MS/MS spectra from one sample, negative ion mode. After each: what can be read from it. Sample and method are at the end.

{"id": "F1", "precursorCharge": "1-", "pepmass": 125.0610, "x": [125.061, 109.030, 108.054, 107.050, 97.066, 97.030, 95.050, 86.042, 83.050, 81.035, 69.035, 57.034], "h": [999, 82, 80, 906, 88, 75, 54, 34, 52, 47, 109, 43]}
Likely formula C7H10O2 ([M-H]-, ion C7H9O2-). Likely class: Organooxygen compounds. Energy setting: 27.5.
Annotated peaks: m/z 57.034 C3H5O- (loss of C4H4O); m/z 69.035 C4H5O- (loss of C3H4O); m/z 81.035 C5H5O- (loss of C2H4O); m/z 83.050 C5H7O- (loss of C2H2O); m/z 95.050 C6H7O- (loss of CH2O); m/z 97.030 C5H5O2- (loss of C2H4); m/z 97.066 C6H9O- (loss of CO); m/z 107.050 C7H7O- (loss of H2O); m/z 109.030 C6H5O2- (loss of CH4); m/z 125.061 C7H9O2- precursor
Ranked candidates for C7H10O2 [M-H]-: 4-methylcyclohexa-1,5-diene-1,4-diol, CC1(O)C=CC(O)=CC1 (0.30); 6-hydroxy-6-methylcyclohex-2-en-1-one, CC1(O)CCC=CC1=O (0.20); 3-methylcyclohexa-1,5-diene-1,4-diol, CC1C=C(O)C=CC1O (0.17); 4,5-Dihydroxy-2-methyl-1-methylcyclopent-3-ene, C=C1C(C)=CC(O)C1O (0.05); 3-methylcyclohexa-3,5-diene-1,2-diol, CC1=CC=CC(O)C1O (0.04); none of these (0.24)

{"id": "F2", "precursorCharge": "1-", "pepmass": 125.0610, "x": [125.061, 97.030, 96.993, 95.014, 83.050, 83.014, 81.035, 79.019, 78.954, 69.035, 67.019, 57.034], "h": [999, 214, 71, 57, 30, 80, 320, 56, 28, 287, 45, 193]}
Likely formula C7H10O2 ([M-H]-, ion C7H9O2-). Energy setting: 27.5.
Annotated peaks: m/z 57.034 C3H5O- (loss of C4H4O); m/z 67.019 C4H3O- (loss of C3H6O); m/z 69.035 C4H5O- (loss of C3H4O); m/z 79.019 C5H3O- (loss of C2H6O); m/z 81.035 C5H5O- (loss of C2H4O); m/z 83.014 C4H3O2- (loss of C3H6); m/z 83.050 C5H7O- (loss of C2H2O); m/z 95.014 C5H3O2- (loss of C2H6); m/z 97.030 C5H5O2- (loss of C2H4); m/z 125.061 C7H9O2- precursor
Ranked candidates for C7H10O2 [M-H]-: 2-(Ethoxymethyl)furan, CCOCc1ccco1 (0.41); CCC1=C(O)C(=O)CC1 (0.16); 1-Cyclohexene-1-carboxylic acid, O=C(O)C1=CCCCC1 (0.11); 6-heptynoic acid, C#CCCCCC(=O)O (0.10); none of these (0.22)

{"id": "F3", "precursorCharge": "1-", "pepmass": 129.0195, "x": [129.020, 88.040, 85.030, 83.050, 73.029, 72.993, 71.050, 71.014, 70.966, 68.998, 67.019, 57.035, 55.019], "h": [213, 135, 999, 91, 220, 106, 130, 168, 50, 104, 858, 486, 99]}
Composition C5H5O4-; not identified further. Energy setting: 27.5.
Annotated peaks: m/z 55.019 C3H3O- (loss of C2H2O3); m/z 57.035 C3H5O- (loss of C2O3); m/z 67.019 C4H3O- (loss of CH2O3); m/z 68.998 C3HO2- (loss of C2H4O2); m/z 71.014 C3H3O2- (loss of C2H2O2); m/z 72.993 C2HO3- (loss of C3H4O); m/z 73.029 C3H5O2- (loss of C2O2); m/z 85.030 C4H5O2- (loss of CO2); m/z 129.020 C5H5O4- precursor

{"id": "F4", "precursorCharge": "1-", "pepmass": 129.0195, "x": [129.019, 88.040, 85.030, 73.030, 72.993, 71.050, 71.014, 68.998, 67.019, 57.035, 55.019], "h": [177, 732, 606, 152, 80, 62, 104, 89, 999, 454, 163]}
Likely formula C5H6O4 ([M-H]-, ion C5H5O4-). Energy setting: 27.5.
Annotated peaks: m/z 55.019 C3H3O- (loss of C2H2O3); m/z 57.035 C3H5O- (loss of C2O3); m/z 67.019 C4H3O- (loss of CH2O3); m/z 68.998 C3HO2- (loss of C2H4O2); m/z 71.014 C3H3O2- (loss of C2H2O2); m/z 72.993 C2HO3- (loss of C3H4O); m/z 73.030 C3H5O2- (loss of C2O2); m/z 85.030 C4H5O2- (loss of CO2); m/z 129.019 C5H5O4- precursor
Ranked candidates for C5H6O4 [M-H]-: 3-hydroxy-2,3-dihydrofuran-5-carboxylic acid, O=C(O)C1=CC(O)CO1 (0.21); 4-(hydroxymethyl)-3,6-dioxabicyclo[3.1.0]hexan-2-one, O=C1OC(CO)C2OC12 (0.10); 5-hydroxy-3,7-dioxabicyclo[4.1.0]heptan-2-one, O=C1OCC(O)C2OC12 (0.05); none of these (0.64)

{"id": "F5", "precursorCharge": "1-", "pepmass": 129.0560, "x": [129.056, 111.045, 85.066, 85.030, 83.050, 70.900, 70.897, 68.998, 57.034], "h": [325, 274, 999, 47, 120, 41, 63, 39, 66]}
Composition C6H9O3-; not identified further. Energy setting: 27.5.
Annotated peaks: m/z 57.034 C3H5O- (loss of C3H4O2); m/z 83.050 C5H7O- (loss of CH2O2); m/z 85.030 C4H5O2- (loss of C2H4O); m/z 85.066 C5H9O- (loss of CO2); m/z 111.045 C6H7O2- (loss of H2O); m/z 129.056 C6H9O3- precursor

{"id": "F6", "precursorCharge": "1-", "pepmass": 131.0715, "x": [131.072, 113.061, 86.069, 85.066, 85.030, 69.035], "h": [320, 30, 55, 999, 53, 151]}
Composition C6H11O3-; not identified further. Likely class: Fatty Acyls. Energy setting: 27.5.
Annotated peaks: m/z 69.035 C4H5O- (loss of C2H6O2); m/z 85.030 C4H5O2- (loss of C2H6O); m/z 85.066 C5H9O- (loss of CH2O2); m/z 131.072 C6H11O3- precursor

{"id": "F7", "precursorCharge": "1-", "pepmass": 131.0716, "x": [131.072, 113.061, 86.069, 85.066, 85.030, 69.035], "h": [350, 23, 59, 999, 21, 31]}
Composition C6H11O3-; not identified further. Energy setting: 27.5.
Annotated peaks: m/z 85.066 C5H9O- (loss of CH2O2); m/z 131.072 C6H11O3- precursor

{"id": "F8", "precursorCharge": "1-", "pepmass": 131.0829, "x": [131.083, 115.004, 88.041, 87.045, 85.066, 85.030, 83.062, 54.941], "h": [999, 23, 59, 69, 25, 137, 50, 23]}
Likely formula C5H12N2O2 ([M-H]-, ion C5H11N2O2-). Energy setting: 27.5.
Annotated peaks: m/z 83.062 C4H7N2- (loss of CH4O2); m/z 85.030 C4H5O2- (loss of CH6N2); m/z 87.045 C4H7O2- (loss of CH4N2); m/z 88.041 C3H6NO2- (loss of C2H5N); m/z 131.083 C5H11N2O2- precursor
Ranked candidates for C5H12N2O2 [M-H]-: Ornithine, NCCCC(N)C(=O)O (0.16); 2-(2-aminoethylamino)propanoic acid, CC(NCCN)C(=O)O (0.14); 2-(1-aminoethylamino)propanoic acid, CC(N)NC(C)C(=O)O (0.10); none of these (0.60)

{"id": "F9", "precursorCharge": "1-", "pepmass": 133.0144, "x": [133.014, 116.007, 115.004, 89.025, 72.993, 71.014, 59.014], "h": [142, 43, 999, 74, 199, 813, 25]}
Composition C4H5O5-; not identified further. Energy setting: 27.5.
Annotated peaks: m/z 71.014 C3H3O2- (loss of CH2O3); m/z 72.993 C2HO3- (loss of C2H4O2); m/z 89.025 C3H5O3- (loss of CO2); m/z 115.004 C4H3O4- (loss of H2O); m/z 133.014 C4H5O5- precursor

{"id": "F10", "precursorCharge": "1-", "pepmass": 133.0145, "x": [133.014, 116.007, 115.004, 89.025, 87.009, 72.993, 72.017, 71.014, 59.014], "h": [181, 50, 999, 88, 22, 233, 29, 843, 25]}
Composition C4H5O5-; not identified further. Likely class: Hydroxy acids and derivatives. Energy setting: 27.5.
Annotated peaks: m/z 71.014 C3H3O2- (loss of CH2O3); m/z 72.993 C2HO3- (loss of C2H4O2); m/z 89.025 C3H5O3- (loss of CO2); m/z 115.004 C4H3O4- (loss of H2O); m/z 133.014 C4H5O5- precursor

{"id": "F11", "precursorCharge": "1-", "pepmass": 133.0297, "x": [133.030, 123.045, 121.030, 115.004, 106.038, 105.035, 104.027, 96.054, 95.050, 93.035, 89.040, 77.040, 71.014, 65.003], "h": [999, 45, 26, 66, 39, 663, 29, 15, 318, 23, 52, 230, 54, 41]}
Likely formula C8H6O2 ([M-H]-, ion C8H5O2-). Energy setting: 27.5.
Annotated peaks: m/z 65.003 C4HO- (loss of C4H4O); m/z 77.040 C6H5- (loss of C2O2); m/z 89.040 C7H5- (loss of CO2); m/z 105.035 C7H5O- (loss of CO); m/z 133.030 C8H5O2- precursor
Ranked candidates for C8H6O2 [M-H]-: 2-hydroxybicyclo[4.2.0]octa-1(6),2,4-trien-7-one, O=C1Cc2c(O)cccc21 (0.09); Benzofuran-5-ol, Oc1ccc2occc2c1 (0.03); none of these (0.88)

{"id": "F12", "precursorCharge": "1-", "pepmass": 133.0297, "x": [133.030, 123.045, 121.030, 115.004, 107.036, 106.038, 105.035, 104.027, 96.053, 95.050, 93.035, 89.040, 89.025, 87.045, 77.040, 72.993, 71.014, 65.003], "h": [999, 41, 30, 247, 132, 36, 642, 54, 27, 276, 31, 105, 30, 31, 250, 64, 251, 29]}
Likely formula C8H6O2 ([M-H]-, ion C8H5O2-). Energy setting: 27.5.
Annotated peaks: m/z 65.003 C4HO- (loss of C4H4O); m/z 77.040 C6H5- (loss of C2O2); m/z 89.040 C7H5- (loss of CO2); m/z 105.035 C7H5O- (loss of CO); m/z 133.030 C8H5O2- precursor
Ranked candidates for C8H6O2 [M-H]-: 2-hydroxybicyclo[4.2.0]octa-1(6),2,4-trien-7-one, O=C1Cc2c(O)cccc21 (0.07); Benzofuran-5-ol, Oc1ccc2occc2c1 (0.04); none of these (0.89)

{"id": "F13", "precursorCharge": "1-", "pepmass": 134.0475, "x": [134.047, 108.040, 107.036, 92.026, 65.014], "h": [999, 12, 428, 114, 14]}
Level 2: Adenine | C5H5N5 | [M-H]- | Nc1nc[nH]c2ncnc1-2. Energy setting: 27.5.
Annotated peaks: m/z 65.014 C3HN2- (loss of C2H3N3); m/z 92.026 C4H2N3- (loss of CH2N2); m/z 107.036 C4H3N4- (loss of HCN); m/z 134.047 C5H4N5- precursor

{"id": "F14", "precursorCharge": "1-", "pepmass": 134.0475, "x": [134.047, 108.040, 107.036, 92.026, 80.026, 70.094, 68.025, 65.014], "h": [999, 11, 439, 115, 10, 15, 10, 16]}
Putatively Adenine (C5H5N5, [M-H]-): Nc1nc[nH]c2ncnc1-2. Energy setting: 27.5.
Annotated peaks: m/z 65.014 C3HN2- (loss of C2H3N3); m/z 80.026 C3H2N3- (loss of C2H2N2); m/z 92.026 C4H2N3- (loss of CH2N2); m/z 107.036 C4H3N4- (loss of HCN); m/z 134.047 C5H4N5- precursor

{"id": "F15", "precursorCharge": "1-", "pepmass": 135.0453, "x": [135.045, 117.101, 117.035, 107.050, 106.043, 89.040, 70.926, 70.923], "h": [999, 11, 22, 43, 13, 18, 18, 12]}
Composition C8H7O2-; not identified further. Likely class: Phenols. Energy setting: 27.5.
Annotated peaks: m/z 89.040 C7H5- (loss of CH2O2); m/z 106.043 C7H6O-•; m/z 107.050 C7H7O- (loss of CO); m/z 117.035 C8H5O- (loss of H2O); m/z 135.045 C8H7O2- precursor

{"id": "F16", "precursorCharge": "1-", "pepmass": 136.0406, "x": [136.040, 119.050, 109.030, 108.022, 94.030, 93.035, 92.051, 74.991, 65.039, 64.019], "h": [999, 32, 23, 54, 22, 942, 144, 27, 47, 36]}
Likely formula C7H7NO2 ([M-H]-, ion C7H6NO2-). Energy setting: 27.5.
Annotated peaks: m/z 65.039 C5H5- (loss of C2HNO2); m/z 92.051 C6H6N- (loss of CO2); m/z 93.035 C6H5O- (loss of HNCO); m/z 136.040 C7H6NO2- precursor
Ranked candidates for C7H7NO2 [M-H]-: 4-Hydroxybenzamide, NC(=O)c1ccc(O)cc1 (0.07); 3-hydroxybenzamide, NC(=O)c1cccc(O)c1 (0.05); 3-(nitrosomethyl)phenol, O=NCc1cccc(O)c1 (0.05); salicylamide, NC(=O)c1ccccc1O (0.05); Salicylaldehyde oxime, O=NCc1ccccc1O (0.03); none of these (0.75)

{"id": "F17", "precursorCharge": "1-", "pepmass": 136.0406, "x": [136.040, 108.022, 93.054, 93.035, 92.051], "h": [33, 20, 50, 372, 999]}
Likely formula C7H7NO2 ([M-H]-, ion C7H6NO2-). Energy setting: 27.5.
Annotated peaks: m/z 92.051 C6H6N- (loss of CO2); m/z 93.035 C6H5O- (loss of HNCO); m/z 136.040 C7H6NO2- precursor
Ranked candidates for C7H7NO2 [M-H]-: 4-aminobenzoic acid, Nc1ccc(C(=O)O)cc1 (0.09); 2-Aminobenzoic acid, Nc1ccccc1C(=O)O (0.04); phenylcarbamic acid, O=C(O)Nc1ccccc1 (0.03); none of these (0.84)

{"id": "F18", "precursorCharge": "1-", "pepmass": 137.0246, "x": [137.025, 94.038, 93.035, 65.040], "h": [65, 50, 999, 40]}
Likely formula C7H6O3 ([M-H]-, ion C7H5O3-). Energy setting: 27.5.
Annotated peaks: m/z 65.040 C5H5- (loss of C2O3); m/z 93.035 C6H5O- (loss of CO2); m/z 137.025 C7H5O3- precursor
Ranked candidates for C7H6O3 [M-H]-: Salicylic acid, O=C(O)c1ccccc1O (0.43); 4-oxocyclohexa-2,5-diene-1-carboxylic acid, O=C1C=CC(C(=O)O)C=C1 (0.12); O=C(O)C1=CC(=CO)C=C1 (0.08); 3-hydroxybenzoic acid, O=C(O)c1cccc(O)c1 (0.07); none of these (0.30)

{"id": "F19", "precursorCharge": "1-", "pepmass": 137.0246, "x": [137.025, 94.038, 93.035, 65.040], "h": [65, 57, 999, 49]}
Likely formula C7H6O3 ([M-H]-, ion C7H5O3-). Energy setting: 27.5.
Annotated peaks: m/z 65.040 C5H5- (loss of C2O3); m/z 93.035 C6H5O- (loss of CO2); m/z 137.025 C7H5O3- precursor
Ranked candidates for C7H6O3 [M-H]-: Salicylic acid, O=C(O)c1ccccc1O (0.43); 4-oxocyclohexa-2,5-diene-1-carboxylic acid, O=C1C=CC(C(=O)O)C=C1 (0.12); O=C(O)C1=CC(=CO)C=C1 (0.08); 3-hydroxybenzoic acid, O=C(O)c1cccc(O)c1 (0.07); none of these (0.30)

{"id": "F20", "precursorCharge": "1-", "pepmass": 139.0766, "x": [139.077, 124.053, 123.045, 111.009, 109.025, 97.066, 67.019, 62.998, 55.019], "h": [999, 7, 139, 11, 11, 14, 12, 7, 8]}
Likely formula C8H12O2 ([M-H]-, ion C8H11O2-). Energy setting: 27.5.
Annotated peaks: m/z 55.019 C3H3O- (loss of C5H8O); m/z 67.019 C4H3O- (loss of C4H8O); m/z 97.066 C6H9O- (loss of C2H2O); m/z 123.045 C7H7O2- (loss of CH4); m/z 139.077 C8H11O2- precursor
Ranked candidates for C8H12O2 [M-H]-: CC1(C)CC(=O)C=C(O)C1 (0.06); 2-hydroxy-3,4,4-trimethylcyclopent-2-enone, CC1=C(O)C(=O)CC1(C)C (0.05); none of these (0.89)

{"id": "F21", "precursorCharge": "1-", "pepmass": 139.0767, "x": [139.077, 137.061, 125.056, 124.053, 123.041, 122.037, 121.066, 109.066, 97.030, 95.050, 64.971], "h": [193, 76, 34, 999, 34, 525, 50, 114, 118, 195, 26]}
Likely formula C8H12O2 ([M-H]-, ion C8H11O2-). Energy setting: 27.5.
Annotated peaks: m/z 95.050 C6H7O- (loss of C2H4O); m/z 97.030 C5H5O2- (loss of C3H6); m/z 109.066 C7H9O- (loss of CH2O); m/z 121.066 C8H9O- (loss of H2O); m/z 124.053 C7H8O2-•; m/z 139.077 C8H11O2- precursor
Ranked candidates for C8H12O2 [M-H]-: 2-hydroxy-3,4,4-trimethylcyclopent-2-enone, CC1=C(O)C(=O)CC1(C)C (0.05); 4-hydroxy-2,3,4-trimethylcyclopent-2-en-1-one, CC1=C(C)C(C)(O)CC1=O (0.05); 3-ethyl-2-hydroxy-4-methylcyclopent-2-en-1-one, CCC1=C(O)C(=O)CC1C (0.04); none of these (0.86)

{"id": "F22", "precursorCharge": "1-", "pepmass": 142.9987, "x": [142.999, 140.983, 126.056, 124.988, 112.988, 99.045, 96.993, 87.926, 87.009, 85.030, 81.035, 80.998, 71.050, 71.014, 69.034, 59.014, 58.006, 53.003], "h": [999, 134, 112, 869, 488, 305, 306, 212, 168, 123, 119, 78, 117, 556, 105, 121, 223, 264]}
Composition C5H3O5-; not identified further. Energy setting: 27.5.
Annotated peaks: m/z 53.003 C3HO- (loss of C2H2O4); m/z 59.014 C2H3O2- (loss of C3O3); m/z 71.014 C3H3O2- (loss of C2O3); m/z 80.998 C4HO2- (loss of CH2O3); m/z 87.009 C3H3O3- (loss of C2O2); m/z 96.993 C4HO3- (loss of CH2O2); m/z 112.988 C4HO4- (loss of CH2O); m/z 142.999 C5H3O5- precursor

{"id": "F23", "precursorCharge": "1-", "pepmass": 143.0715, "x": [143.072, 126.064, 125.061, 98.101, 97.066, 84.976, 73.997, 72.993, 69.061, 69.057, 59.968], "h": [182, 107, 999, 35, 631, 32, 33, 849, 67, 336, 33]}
Composition C7H11O3-; not identified further. Energy setting: 27.5.
Annotated peaks: m/z 72.993 C2HO3- (loss of C5H10); m/z 97.066 C6H9O- (loss of CH2O2); m/z 125.061 C7H9O2- (loss of H2O); m/z 143.072 C7H11O3- precursor

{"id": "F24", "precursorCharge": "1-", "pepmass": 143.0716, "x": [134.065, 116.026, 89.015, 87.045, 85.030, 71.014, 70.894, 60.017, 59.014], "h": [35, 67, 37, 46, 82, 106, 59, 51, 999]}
Composition C7H11O3-; not identified further. Energy setting: 27.5.
Annotated peaks: m/z 59.014 C2H3O2- (loss of C5H8O); m/z 71.014 C3H3O2- (loss of C4H8O); m/z 85.030 C4H5O2- (loss of C3H6O); m/z 87.045 C4H7O2- (loss of C3H4O)

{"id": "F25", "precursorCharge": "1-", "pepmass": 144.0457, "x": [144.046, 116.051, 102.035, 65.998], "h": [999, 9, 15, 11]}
Likely formula C9H7NO ([M-H]-, ion C9H6NO-). Energy setting: 27.5.
Annotated peaks: m/z 65.998 C3NO- (loss of C6H6); m/z 102.035 C7H4N- (loss of C2H2O); m/z 116.051 C8H6N- (loss of CO); m/z 144.046 C9H6NO- precursor
Ranked candidates for C9H7NO [M-H]-: Benzoylacetonitrile, N#CCC(=O)c1ccccc1 (0.29); 4-Hydroxyquinoline, Oc1ccnc2ccccc12 (0.10); none of these (0.61)

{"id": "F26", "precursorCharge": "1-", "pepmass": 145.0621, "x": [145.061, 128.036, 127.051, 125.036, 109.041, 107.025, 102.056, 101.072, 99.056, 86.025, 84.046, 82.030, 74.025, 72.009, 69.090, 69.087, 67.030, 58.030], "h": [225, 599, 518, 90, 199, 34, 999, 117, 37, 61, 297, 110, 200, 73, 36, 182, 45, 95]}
Level 2: Glutamine | C5H10N2O3 | [M-H]- | N=C(O)CCC(N)C(=O)O. Energy setting: 27.5.
Annotated peaks: m/z 58.030 C2H4NO- (loss of C3H5NO2); m/z 67.030 C3H3N2- (loss of C2H6O3); m/z 72.009 C2H2NO2- (loss of C3H7NO); m/z 74.025 C2H4NO2- glycinate; m/z 82.030 C4H4NO- (loss of CH5NO2); m/z 84.046 C4H6NO- (loss of CH3NO2); m/z 86.025 C3H4NO2- (loss of C2H5NO); m/z 99.056 C4H7N2O- (loss of CH2O2); m/z 101.072 C4H9N2O- (loss of CO2); m/z 102.056 C4H8NO2- (loss of HNCO); m/z 109.041 C5H5N2O- (loss of 2 H2O); m/z 127.051 C5H7N2O2- (loss of H2O); m/z 128.036 C5H6NO3- (loss of NH3); m/z 145.061 C5H9N2O3- precursor

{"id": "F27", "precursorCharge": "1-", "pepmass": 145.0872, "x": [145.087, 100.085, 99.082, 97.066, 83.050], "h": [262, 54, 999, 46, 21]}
Composition C7H13O3-; not identified further. Energy setting: 27.5.
Annotated peaks: m/z 97.066 C6H9O- (loss of CH4O2); m/z 99.082 C6H11O- (loss of CH2O2); m/z 145.087 C7H13O3- precursor

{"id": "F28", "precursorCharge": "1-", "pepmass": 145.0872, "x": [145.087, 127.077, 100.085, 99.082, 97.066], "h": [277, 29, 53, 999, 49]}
Composition C7H13O3-; not identified further. Energy setting: 27.5.
Annotated peaks: m/z 97.066 C6H9O- (loss of CH4O2); m/z 99.082 C6H11O- (loss of CH2O2); m/z 145.087 C7H13O3- precursor

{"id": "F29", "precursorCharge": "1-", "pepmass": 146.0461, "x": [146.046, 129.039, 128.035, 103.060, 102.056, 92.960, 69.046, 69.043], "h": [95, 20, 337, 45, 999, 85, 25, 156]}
glutamic acid, NC(CCC(=O)O)C(=O)O; C5H9NO4, [M-H]-. No standard was run. Energy setting: 27.5.
Annotated peaks: m/z 102.056 C4H8NO2- (loss of CO2); m/z 128.035 C5H6NO3- (loss of H2O); m/z 146.046 C5H8NO4- precursor
Ranked candidates for C5H9NO4 [M-H]-: glutamic acid, NC(CCC(=O)O)C(=O)O (0.93); none of these (0.07)

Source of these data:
Source given for the study: Schisandra chinensis
Instrument: Q Exactive
Project: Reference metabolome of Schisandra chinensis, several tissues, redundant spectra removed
